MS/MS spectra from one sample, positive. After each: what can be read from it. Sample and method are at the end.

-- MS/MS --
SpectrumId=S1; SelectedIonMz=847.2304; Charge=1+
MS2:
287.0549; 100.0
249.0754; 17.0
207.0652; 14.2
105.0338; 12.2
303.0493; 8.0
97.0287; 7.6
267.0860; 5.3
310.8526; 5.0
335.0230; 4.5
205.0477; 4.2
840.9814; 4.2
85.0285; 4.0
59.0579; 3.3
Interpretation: C39H43O21+; most likely C39H42O21 as [M+H]+. No structure assigned. Likely class: Flavonoids. RT 280 s.
Ranked candidates for C39H42O21 [M+H]+: 10% O=C(OCC1OC(Oc2cc(O)c3c(=O)c(OC4OC(CO)C(O)C(O)C4OC4OCC(O)C(O)C4O)c(-c4ccc(O)cc4)oc3c2)C(O)C(O)C1O)c1ccccc1 (in silico) | 90% none of these
Assigned peaks: 303.0493 C15H11O7+ | 287.0549 C15H11O6+ | 267.0860 C13H15O6+ | 249.0754 C13H13O5+ | 207.0652 C11H11O4+ | 105.0338 C7H5O+ | 97.0287 C5H5O2+

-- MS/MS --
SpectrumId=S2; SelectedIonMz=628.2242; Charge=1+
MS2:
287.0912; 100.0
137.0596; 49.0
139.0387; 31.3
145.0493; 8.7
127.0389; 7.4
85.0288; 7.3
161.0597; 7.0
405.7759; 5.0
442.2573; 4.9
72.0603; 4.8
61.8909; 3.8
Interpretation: C28H38NO15+; most likely C28H34O15 as [M+NH4]+. No structure assigned. RT 287 s.
Ranked candidates for C28H34O15 [M+NH4]+: 12% COc1ccc2c(c1)OC1c3ccc(OC4OC(CO)C(O)C(O)C4O)c(OC4OC(CO)C(O)C(O)C4O)c3OCC21 | 88% none of these
Assigned peaks: 287.0912 C16H15O5+ | 161.0597 C10H9O2+ | 145.0493 C6H9O4+ | 139.0387 C7H7O3+ | 137.0596 C8H9O2+ | 127.0389 C6H7O3+ | 85.0288 C4H5O2+

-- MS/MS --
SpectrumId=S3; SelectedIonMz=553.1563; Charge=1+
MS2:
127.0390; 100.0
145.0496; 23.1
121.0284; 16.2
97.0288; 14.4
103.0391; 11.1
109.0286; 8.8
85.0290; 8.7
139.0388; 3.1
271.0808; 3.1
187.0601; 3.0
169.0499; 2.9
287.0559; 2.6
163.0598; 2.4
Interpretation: Ion formula C25H29O14+; adduct and structure open. RT 292 s.
Assigned peaks: 145.0496 C6H9O4+ | 127.0390 C6H7O3+ | 121.0284 C7H5O2+ | 109.0286 C6H5O2+ | 103.0391 C4H7O3+ | 97.0288 C5H5O2+ | 85.0290 C4H5O2+

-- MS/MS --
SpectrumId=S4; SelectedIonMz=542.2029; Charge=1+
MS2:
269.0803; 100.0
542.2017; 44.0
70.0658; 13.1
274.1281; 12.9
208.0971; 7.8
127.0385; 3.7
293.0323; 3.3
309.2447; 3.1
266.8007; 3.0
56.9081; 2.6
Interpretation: C28H32NO10+; most likely C28H31NO10 as [M+H]+. No structure assigned. Likely class: Isoflavonoids. RT 293 s.
Assigned peaks: 542.2017 C28H32NO10+ (precursor) | 274.1281 C12H20NO6+ | 269.0803 C16H13O4+ | 208.0971 C11H14NO3+ | 70.0658 C4H8N+

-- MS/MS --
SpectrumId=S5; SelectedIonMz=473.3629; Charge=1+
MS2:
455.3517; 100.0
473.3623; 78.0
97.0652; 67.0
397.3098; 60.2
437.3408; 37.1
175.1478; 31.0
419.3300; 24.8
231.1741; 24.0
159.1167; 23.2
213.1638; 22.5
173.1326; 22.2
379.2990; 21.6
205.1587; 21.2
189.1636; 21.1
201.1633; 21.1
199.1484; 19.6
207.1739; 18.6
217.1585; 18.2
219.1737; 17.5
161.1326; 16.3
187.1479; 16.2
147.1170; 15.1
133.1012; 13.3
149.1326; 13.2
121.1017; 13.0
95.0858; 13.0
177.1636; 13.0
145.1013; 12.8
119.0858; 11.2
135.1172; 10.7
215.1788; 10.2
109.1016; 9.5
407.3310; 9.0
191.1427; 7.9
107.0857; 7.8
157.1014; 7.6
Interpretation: Ion formula C30H49O4+; adduct and structure open. RT 293 s.
Assigned peaks: 473.3623 C30H49O4+ (precursor) | 455.3517 C30H47O3+ | 437.3408 C30H45O2+ | 419.3300 C30H43O+ | 407.3310 C29H43O+ | 397.3098 C27H41O2+ | 379.2990 C27H39O+ | 231.1741 C16H23O+ | 219.1737 C15H23O+ | 217.1585 C15H21O+ | 215.1788 C16H23+ | 213.1638 C16H21+ | 207.1739 C14H23O+ | 205.1587 C14H21O+ | 201.1633 C15H21+ | 199.1484 C15H19+ | 191.1427 C13H19O+ | 189.1636 C14H21+ | 187.1479 C14H19+ | 177.1636 C13H21+ | 175.1478 C13H19+ | 173.1326 C13H17+ | 161.1326 C12H17+ | 159.1167 C12H15+ | 157.1014 C12H13+ | 149.1326 C11H17+ | 147.1170 C11H15+ | 145.1013 C11H13+ | 135.1172 C10H15+ | 133.1012 C10H13+ | 121.1017 C9H13+ | 119.0858 C9H11+ | 109.1016 C8H13+ | 107.0857 C8H11+ | 97.0652 C6H9O+ | 95.0858 C7H11+

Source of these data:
Sample origin: Trifolium repens
Acquired on: Orbitrap Fusion
Study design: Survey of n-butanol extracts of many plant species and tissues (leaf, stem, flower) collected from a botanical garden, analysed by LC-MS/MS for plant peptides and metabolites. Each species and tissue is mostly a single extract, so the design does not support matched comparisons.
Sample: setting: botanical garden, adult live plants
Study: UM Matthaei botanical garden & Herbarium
Keywords: Plant peptides
Repository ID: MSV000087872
